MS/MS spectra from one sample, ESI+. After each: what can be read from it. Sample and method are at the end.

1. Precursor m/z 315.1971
93.0725(12.3)  109.1012(13.3) [C8H13+]  121.0998(17.1) [C9H13+]  135.0786(13.9) [C9H11O+]  139.0376(16.3) [C7H7O3+]  147.1189(20.1)  149.1312(12.2) [C11H17+]  159.0817(13.4) [C11H11O+]  163.1097(10.4) [C11H15O+]  173.0937(10.3) [C12H13O+]  195.1160(12.6) [C15H15+]  201.1244(11.2)  213.1310(17.2)  215.1060(11.9) [C14H15O2+]  227.1402(12.8) [C16H19O+]  231.1346(14.3)  237.1292(18.5) [C17H17O+]  241.1201(13.2) [C16H17O2+]  251.1792(20.8) [C19H23+]  255.1345(15.4) [C17H19O2+]  269.1888(100.0) [C19H25O+]  270.1916(10.8)  279.1696(10.2)  287.1993(13.1) [C19H27O2+]  296.1758(12.0)  297.1849(92.7) [C20H25O2+]  298.1835(24.2)  315.1938(50.7) [C20H27O3+ precursor]
Which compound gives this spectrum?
The ion is C20H27O3+. RT = 10.9 min

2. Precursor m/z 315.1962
107.0834(7.1)  109.1017(11.6) [C8H13+]  135.1155(10.4) [C10H15+]  139.0762(9.4) [C8H11O2+]  145.0970(7.3)  147.1153(14.4) [C11H15+]  151.0755(10.7) [C9H11O2+]  159.0801(11.2) [C11H11O+]  159.1178(19.3) [C12H15+]  161.0936(10.1)  163.0777(7.1)  167.0736(7.6)  171.1123(7.2)  173.1342(9.9)  197.1322(7.4) [C15H17+]  201.1282(8.5) [C14H17O+]  203.1398(7.4)  209.1318(7.8) [C16H17+]  213.1268(15.6) [C15H17O+]  215.1111(8.7)  227.1417(13.7) [C16H19O+]  251.1793(8.1) [C19H23+]  257.1526(8.6) [C17H21O2+]  269.1893(100.0) [C19H25O+]  270.1859(11.6)  297.1818(73.4) [C20H25O2+]  298.1920(16.6)  315.1961(50.2) [C20H27O3+ precursor]
Best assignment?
The ion is C20H27O3+. RT = 11.0 min

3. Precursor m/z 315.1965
107.0858(10.2) [C8H11+]  119.0856(9.5) [C9H11+]  145.1009(7.8) [C11H13+]  147.1173(14.2) [C11H15+]  157.1009(9.3) [C12H13+]  159.0770(9.8)  171.1221(8.0)  173.1320(9.4) [C13H17+]  175.1481(7.8) [C13H19+]  177.0918(9.0) [C11H13O2+]  183.1153(11.1) [C14H15+]  187.1122(7.5) [C13H15O+]  195.1166(10.3) [C15H15+]  209.1333(18.7) [C16H17+]  213.1289(15.6) [C15H17O+]  215.1109(8.1)  219.1376(9.5) [C14H19O2+]  223.1150(10.0)  241.1264(12.4)  241.1908(7.4)  251.1794(12.2) [C19H23+]  269.1881(87.9) [C19H25O+]  270.1931(13.4)  279.1755(8.0) [C20H23O+]  287.1998(17.9) [C19H27O2+]  297.1838(100.0) [C20H25O2+]  298.1900(15.6)  315.1927(68.7) [C20H27O3+ precursor]
Identity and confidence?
The ion is C20H27O3+. RT = 11.0 min

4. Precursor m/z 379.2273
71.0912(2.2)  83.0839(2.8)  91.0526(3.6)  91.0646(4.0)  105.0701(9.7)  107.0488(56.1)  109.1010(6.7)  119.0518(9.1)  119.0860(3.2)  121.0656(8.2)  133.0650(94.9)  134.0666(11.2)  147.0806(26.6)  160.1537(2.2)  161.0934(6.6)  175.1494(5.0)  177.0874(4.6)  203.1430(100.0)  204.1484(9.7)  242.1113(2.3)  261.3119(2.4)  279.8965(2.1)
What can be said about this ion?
Unassigned. RT = 11.0 min

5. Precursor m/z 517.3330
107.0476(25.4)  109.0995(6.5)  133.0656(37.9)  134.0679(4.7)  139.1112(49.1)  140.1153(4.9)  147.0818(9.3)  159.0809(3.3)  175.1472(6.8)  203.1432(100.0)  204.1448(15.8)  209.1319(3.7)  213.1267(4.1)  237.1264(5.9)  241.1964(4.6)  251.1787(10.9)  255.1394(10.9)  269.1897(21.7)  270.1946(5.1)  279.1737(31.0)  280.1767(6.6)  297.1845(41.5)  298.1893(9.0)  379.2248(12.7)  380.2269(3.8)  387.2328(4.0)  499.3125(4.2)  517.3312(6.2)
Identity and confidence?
Unknown. RT = 11.0 min

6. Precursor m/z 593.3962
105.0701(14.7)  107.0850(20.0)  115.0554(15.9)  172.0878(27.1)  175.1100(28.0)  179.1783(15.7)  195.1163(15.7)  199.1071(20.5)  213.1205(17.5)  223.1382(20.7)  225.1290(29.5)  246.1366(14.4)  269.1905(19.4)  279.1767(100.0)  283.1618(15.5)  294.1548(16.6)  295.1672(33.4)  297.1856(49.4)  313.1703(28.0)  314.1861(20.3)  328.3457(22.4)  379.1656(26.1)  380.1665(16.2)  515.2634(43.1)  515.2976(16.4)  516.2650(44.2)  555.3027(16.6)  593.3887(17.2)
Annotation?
No confident match or formula. RT = 11.1 min

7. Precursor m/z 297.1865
109.0991(5.9) [C8H13+]  135.1181(6.7) [C10H15+]  157.1007(6.7) [C12H13+]  161.0964(7.8) [C11H13O+]  173.0970(11.6) [C12H13O+]  175.1177(6.5)  185.0966(6.3) [C13H13O+]  187.1105(8.2) [C13H15O+]  201.1281(37.0) [C14H17O+]  203.1061(7.1) [C13H15O2+]  209.1329(10.8) [C16H17+]  211.1106(7.9) [C15H15O+]  213.1286(11.1) [C15H17O+]  223.1158(8.2)  223.1480(11.8) [C17H19+]  227.1429(11.2) [C16H19O+]  229.1236(22.0) [C15H17O2+]  237.1273(9.0) [C17H17O+]  239.1423(7.3) [C17H19O+]  241.1213(26.9) [C16H17O2+]  241.1592(6.4) [C17H21O+]  251.1780(17.1) [C19H23+]  255.1431(12.9)  269.1892(37.5) [C19H25O+]  270.1944(7.0)  279.1742(34.9) [C20H23O+]  280.1718(6.6)  297.1844(100.0) [C20H25O2+ precursor]
Annotation?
The ion is C20H25O2+. RT = 11.1 min

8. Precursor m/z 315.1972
105.0706(12.0) [C8H9+]  107.0874(16.2)  123.0809(12.1) [C8H11O+]  147.1176(22.5) [C11H15+]  157.1044(18.2)  159.0800(16.7) [C11H11O+]  169.1046(14.9)  171.1200(15.4)  173.0979(12.2)  175.1130(13.2) [C12H15O+]  195.1143(17.3) [C15H15+]  199.1538(12.0)  203.1055(12.5) [C13H15O2+]  209.1340(14.7) [C16H17+]  213.1283(29.4) [C15H17O+]  215.1046(18.5) [C14H15O2+]  227.1421(19.9) [C16H19O+]  229.1219(13.8) [C15H17O2+]  231.1344(19.6)  241.1168(13.0)  269.1898(100.0) [C19H25O+]  270.1874(15.8)  279.1713(12.9) [C20H23O+]  287.1946(12.7)  296.1812(13.2)  297.1827(87.7) [C20H25O2+]  298.1898(17.1)  315.1954(62.4) [C20H27O3+ precursor]
Annotation?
The ion is C20H27O3+. RT = 11.2 min

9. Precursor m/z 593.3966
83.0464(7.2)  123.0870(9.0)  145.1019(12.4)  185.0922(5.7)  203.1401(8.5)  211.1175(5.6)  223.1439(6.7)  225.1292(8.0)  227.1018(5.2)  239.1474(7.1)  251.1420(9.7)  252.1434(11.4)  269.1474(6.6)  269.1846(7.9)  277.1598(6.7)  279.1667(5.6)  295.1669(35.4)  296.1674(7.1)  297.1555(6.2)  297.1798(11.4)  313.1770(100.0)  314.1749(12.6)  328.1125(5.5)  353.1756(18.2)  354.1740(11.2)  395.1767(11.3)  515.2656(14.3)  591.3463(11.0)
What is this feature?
No annotation. RT = 11.2 min

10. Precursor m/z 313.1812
123.0780(3.6)  127.0378(8.9) [C6H7O3+]  149.0983(3.9)  155.0813(4.5)  157.1017(5.1) [C12H13+]  161.0936(4.9)  163.1114(7.4) [C11H15O+]  169.1020(4.0) [C13H13+]  171.0794(4.5) [C12H11O+]  173.0952(4.2) [C12H13O+]  183.0956(4.5)  183.1187(5.3)  195.1125(4.2)  196.1228(5.6)  200.1499(3.9)  201.1278(8.4) [C14H17O+]  207.1181(3.6) [C16H15+]  211.1138(5.2) [C15H15O+]  225.1284(9.5) [C16H17O+]  229.1091(4.3)  253.1247(5.0) [C17H17O2+]  267.1714(17.8) [C19H23O+]  269.1909(6.0) [C19H25O+]  277.1545(5.7)  295.1694(16.7) [C20H23O2+]  296.1637(5.7)  297.1808(9.7)  313.1772(100.0) [C20H25O3+ precursor]
What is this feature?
The ion is C20H25O3+. RT = 11.2 min

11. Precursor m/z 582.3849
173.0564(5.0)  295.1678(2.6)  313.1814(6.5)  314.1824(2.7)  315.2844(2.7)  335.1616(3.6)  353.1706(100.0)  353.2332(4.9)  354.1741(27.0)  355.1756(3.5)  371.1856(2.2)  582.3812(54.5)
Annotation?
No confident match or formula. RT = 11.3 min

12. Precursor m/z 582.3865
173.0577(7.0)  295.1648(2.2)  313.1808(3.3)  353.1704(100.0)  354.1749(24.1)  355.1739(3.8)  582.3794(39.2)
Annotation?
No annotation. RT = 11.3 min

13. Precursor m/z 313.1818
123.0440(2.8) [C7H7O2+]  123.0827(4.6)  163.1116(4.3) [C11H15O+]  171.0825(3.9)  173.0967(3.9) [C12H13O+]  181.0997(2.6) [C14H13+]  183.1140(2.3)  189.0937(2.3)  189.1255(2.9) [C13H17O+]  191.1068(4.5) [C12H15O2+]  199.1131(5.1) [C14H15O+]  207.1163(4.3) [C16H15+]  209.1293(2.3)  211.1122(2.6) [C15H15O+]  217.1227(5.9) [C14H17O2+]  221.1310(2.3) [C17H17+]  225.1268(6.8) [C16H17O+]  226.1323(2.7)  239.1148(2.5)  239.1773(3.1) [C18H23+]  249.1613(4.4) [C19H21+]  253.1204(4.4) [C17H17O2+]  267.1730(11.2) [C19H23O+]  277.1568(5.0) [C20H21O+]  285.1866(4.3) [C19H25O2+]  295.1689(21.1) [C20H23O2+]  296.1711(4.2)  313.1791(100.0) [C20H25O3+ precursor]
Which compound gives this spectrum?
Ion formula probably C20H25O3+. RT = 11.3 min

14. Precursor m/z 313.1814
109.1023(3.2) [C8H13+]  123.0424(4.3) [C7H7O2+]  123.0794(6.1) [C8H11O+]  147.0768(2.8)  155.0893(2.3)  163.1092(3.1)  171.0803(4.3) [C12H11O+]  173.0934(2.3)  183.1171(3.8) [C14H15+]  189.1279(2.3) [C13H17O+]  191.1040(2.8) [C12H15O2+]  197.1311(3.1) [C15H17+]  199.1117(2.6) [C14H15O+]  207.1157(4.3) [C16H15+]  209.1314(2.8) [C16H17+]  211.1088(2.4) [C15H15O+]  217.1217(4.2) [C14H17O2+]  225.1259(7.4) [C16H17O+]  239.1379(2.6)  239.1792(2.9) [C18H23+]  249.1612(3.2) [C19H21+]  253.1213(6.1) [C17H17O2+]  267.1738(8.7) [C19H23O+]  277.1602(4.4) [C20H21O+]  285.1848(4.4) [C19H25O2+]  295.1674(18.9) [C20H23O2+]  296.1717(2.6)  313.1787(100.0) [C20H25O3+ precursor]
What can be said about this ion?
Ion formula probably C20H25O3+. RT = 11.3 min

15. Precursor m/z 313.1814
105.0691(3.2) [C8H9+]  107.0864(3.0) [C8H11+]  121.0642(4.9) [C8H9O+]  123.0429(5.8) [C7H7O2+]  123.0800(4.8) [C8H11O+]  135.0797(5.0) [C9H11O+]  161.0954(2.9) [C11H13O+]  171.0827(4.2)  173.0926(3.4)  173.1301(2.7) [C13H17+]  187.1114(2.8) [C13H15O+]  191.1072(4.8) [C12H15O2+]  195.1172(3.0) [C15H15+]  199.1167(3.4)  207.1169(9.6) [C16H15+]  211.1118(4.7) [C15H15O+]  215.1044(2.9) [C14H15O2+]  217.0879(3.6) [C13H13O3+]  217.1211(4.0) [C14H17O2+]  225.1308(7.0)  239.1847(3.1)  249.1646(3.9) [C19H21+]  253.1209(4.8) [C17H17O2+]  267.1740(10.1) [C19H23O+]  277.1559(5.0) [C20H21O+]  285.1849(4.8) [C19H25O2+]  295.1698(19.6) [C20H23O2+]  313.1786(100.0) [C20H25O3+ precursor]
Which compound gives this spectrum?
Ion formula probably C20H25O3+. RT = 11.4 min

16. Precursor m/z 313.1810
105.0690(3.3) [C8H9+]  121.0656(5.1) [C8H9O+]  123.0431(3.9) [C7H7O2+]  123.0799(6.9) [C8H11O+]  135.0808(3.7) [C9H11O+]  149.0588(2.9) [C9H9O2+]  161.0952(2.9) [C11H13O+]  163.1096(4.7) [C11H15O+]  171.0810(5.3) [C12H11O+]  171.1163(3.8) [C13H15+]  191.1040(3.6) [C12H15O2+]  193.0970(3.9)  194.1067(2.9)  195.1162(3.4) [C15H15+]  197.1283(3.4)  199.1111(3.2) [C14H15O+]  207.1145(6.6) [C16H15+]  209.1321(3.2) [C16H17+]  211.1118(4.1) [C15H15O+]  225.1268(6.9) [C16H17O+]  239.1764(3.0) [C18H23+]  249.1600(3.0)  253.1206(4.2) [C17H17O2+]  267.1742(10.7) [C19H23O+]  277.1559(5.1) [C20H21O+]  285.1834(4.6) [C19H25O2+]  295.1672(18.8) [C20H23O2+]  313.1795(100.0) [C20H25O3+ precursor]
Annotation?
Ion formula probably C20H25O3+. RT = 11.4 min

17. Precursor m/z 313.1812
93.0685(3.0) [C7H9+]  123.0437(4.9) [C7H7O2+]  123.0804(5.7) [C8H11O+]  145.1013(3.9) [C11H13+]  149.0600(2.7) [C9H9O2+]  155.0877(4.2)  157.1010(3.0) [C12H13+]  163.1118(3.2) [C11H15O+]  171.0800(6.0) [C12H11O+]  171.1180(3.3) [C13H15+]  189.1265(3.3) [C13H17O+]  191.1053(4.0) [C12H15O2+]  197.0954(2.7) [C14H13O+]  197.1327(3.3) [C15H17+]  199.1093(3.1) [C14H15O+]  207.1165(6.2) [C16H15+]  211.1099(4.3) [C15H15O+]  212.1173(3.2)  217.1217(4.8) [C14H17O2+]  225.1286(9.0) [C16H17O+]  225.1631(2.5) [C17H21+]  253.1219(4.5) [C17H17O2+]  267.1723(7.8) [C19H23O+]  277.1642(3.5)  285.1843(3.4) [C19H25O2+]  295.1696(17.8) [C20H23O2+]  296.1743(5.8)  313.1785(100.0) [C20H25O3+ precursor]
What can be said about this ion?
Ion formula probably C20H25O3+. RT = 11.5 min

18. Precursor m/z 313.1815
119.0843(2.8) [C9H11+]  121.0642(4.3) [C8H9O+]  123.0422(4.2) [C7H7O2+]  123.0818(5.9) [C8H11O+]  133.0996(2.5) [C10H13+]  143.0831(2.4)  145.1016(2.4) [C11H13+]  163.1113(3.9) [C11H15O+]  171.0796(3.4) [C12H11O+]  171.1138(2.5)  173.0957(3.2) [C12H13O+]  187.1095(2.6) [C13H15O+]  189.1270(3.1) [C13H17O+]  191.1101(2.7)  197.1337(4.0) [C15H17+]  207.1172(4.3) [C16H15+]  211.1113(4.3) [C15H15O+]  217.1214(6.2) [C14H17O2+]  225.1274(6.8) [C16H17O+]  235.1130(4.2) [C17H15O+]  249.1622(3.4) [C19H21+]  253.1204(4.4) [C17H17O2+]  267.1715(6.5) [C19H23O+]  277.1598(6.5) [C20H21O+]  285.1815(3.9) [C19H25O2+]  295.1689(16.5) [C20H23O2+]  296.1745(5.0)  313.1787(100.0) [C20H25O3+ precursor]
Which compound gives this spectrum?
Ion formula probably C20H25O3+. RT = 11.5 min

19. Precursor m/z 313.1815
105.0706(2.6) [C8H9+]  123.0435(5.4) [C7H7O2+]  123.0793(6.4) [C8H11O+]  135.0804(3.2) [C9H11O+]  145.1012(3.3) [C11H13+]  147.1143(2.5)  149.0698(3.0)  159.1193(2.2)  161.0957(2.7) [C11H13O+]  163.1108(3.7) [C11H15O+]  171.0792(4.1) [C12H11O+]  187.1118(2.5) [C13H15O+]  191.1071(3.8) [C12H15O2+]  199.1145(4.0)  207.1170(5.0) [C16H15+]  209.1330(3.2) [C16H17+]  211.1105(3.7) [C15H15O+]  217.1213(5.6) [C14H17O2+]  225.1279(8.7) [C16H17O+]  227.1123(2.1)  239.1795(2.3) [C18H23+]  253.1235(3.4) [C17H17O2+]  267.1744(9.9) [C19H23O+]  277.1577(4.9) [C20H21O+]  285.1841(5.9) [C19H25O2+]  295.1691(17.8) [C20H23O2+]  296.1722(4.1)  313.1788(100.0) [C20H25O3+ precursor]
Annotation?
Ion formula probably C20H25O3+. RT = 11.5 min

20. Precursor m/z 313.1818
107.0838(2.9) [C8H11+]  121.0640(4.3) [C8H9O+]  123.0803(10.7) [C8H11O+]  145.1004(2.6) [C11H13+]  149.1001(3.1)  161.0941(3.1) [C11H13O+]  163.1118(3.9) [C11H15O+]  171.0795(5.3) [C12H11O+]  171.1156(2.7) [C13H15+]  173.0961(3.6) [C12H13O+]  183.1161(2.8) [C14H15+]  189.1285(3.6) [C13H17O+]  191.1074(2.7) [C12H15O2+]  197.1339(3.5) [C15H17+]  199.1105(3.6) [C14H15O+]  207.1160(6.0) [C16H15+]  209.1337(3.4) [C16H17+]  217.1224(4.9) [C14H17O2+]  225.1253(6.6) [C16H17O+]  249.1642(3.2) [C19H21+]  253.1195(4.0) [C17H17O2+]  254.1240(2.8)  267.1728(9.2) [C19H23O+]  277.1562(2.9) [C20H21O+]  285.1834(4.0) [C19H25O2+]  295.1675(13.6) [C20H23O2+]  296.1700(4.3)  313.1781(100.0) [C20H25O3+ precursor]
Best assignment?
Ion formula probably C20H25O3+. RT = 11.5 min

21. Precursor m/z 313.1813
119.0833(3.5)  121.0638(3.1) [C8H9O+]  123.0415(4.3)  123.0790(7.4) [C8H11O+]  145.1029(3.8)  163.1115(3.7) [C11H15O+]  171.0797(4.7) [C12H11O+]  181.0980(3.9)  185.0973(2.7) [C13H13O+]  189.0916(2.8) [C12H13O2+]  189.1270(3.5) [C13H17O+]  191.1056(4.9) [C12H15O2+]  195.1160(4.3) [C15H15+]  199.1137(3.6) [C14H15O+]  207.1167(9.5) [C16H15+]  211.1117(7.5) [C15H15O+]  217.1208(6.3) [C14H17O2+]  225.1293(9.0) [C16H17O+]  235.1112(3.8) [C17H15O+]  239.1804(4.1) [C18H23+]  249.1649(3.6) [C19H21+]  253.1207(3.2) [C17H17O2+]  267.1747(11.8) [C19H23O+]  277.1548(4.2) [C20H21O+]  285.1810(3.5) [C19H25O2+]  295.1678(19.5) [C20H23O2+]  296.1727(4.8)  313.1793(100.0) [C20H25O3+ precursor]
Which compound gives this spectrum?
Ion formula probably C20H25O3+. RT = 11.5 min

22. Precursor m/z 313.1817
121.0638(5.1) [C8H9O+]  123.0425(5.3) [C7H7O2+]  123.0797(9.3) [C8H11O+]  145.1011(4.1) [C11H13+]  147.0789(2.9) [C10H11O+]  161.0941(3.5) [C11H13O+]  163.1113(3.1) [C11H15O+]  171.0816(5.5) [C12H11O+]  171.1148(2.9) [C13H15+]  183.1178(3.0) [C14H15+]  189.1268(2.8) [C13H17O+]  191.1068(3.7) [C12H15O2+]  197.1345(3.4)  199.1129(3.1) [C14H15O+]  207.1154(5.8) [C16H15+]  211.1110(4.6) [C15H15O+]  217.1217(4.2) [C14H17O2+]  225.1270(10.0) [C16H17O+]  235.1112(3.1) [C17H15O+]  239.1786(3.1) [C18H23+]  249.1648(2.8) [C19H21+]  253.1198(5.3) [C17H17O2+]  267.1743(9.2) [C19H23O+]  277.1581(5.3) [C20H21O+]  285.1865(5.3) [C19H25O2+]  295.1675(18.5) [C20H23O2+]  296.1771(2.7)  313.1789(100.0) [C20H25O3+ precursor]
Identity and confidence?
Ion formula probably C20H25O3+. RT = 11.6 min

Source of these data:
Source: Euphorbia weberbaueri
Instrument: Maxis II q-TOF
Preparation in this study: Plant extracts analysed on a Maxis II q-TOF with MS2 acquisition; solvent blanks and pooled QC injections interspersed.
Data set: Various plant parts
MassIVE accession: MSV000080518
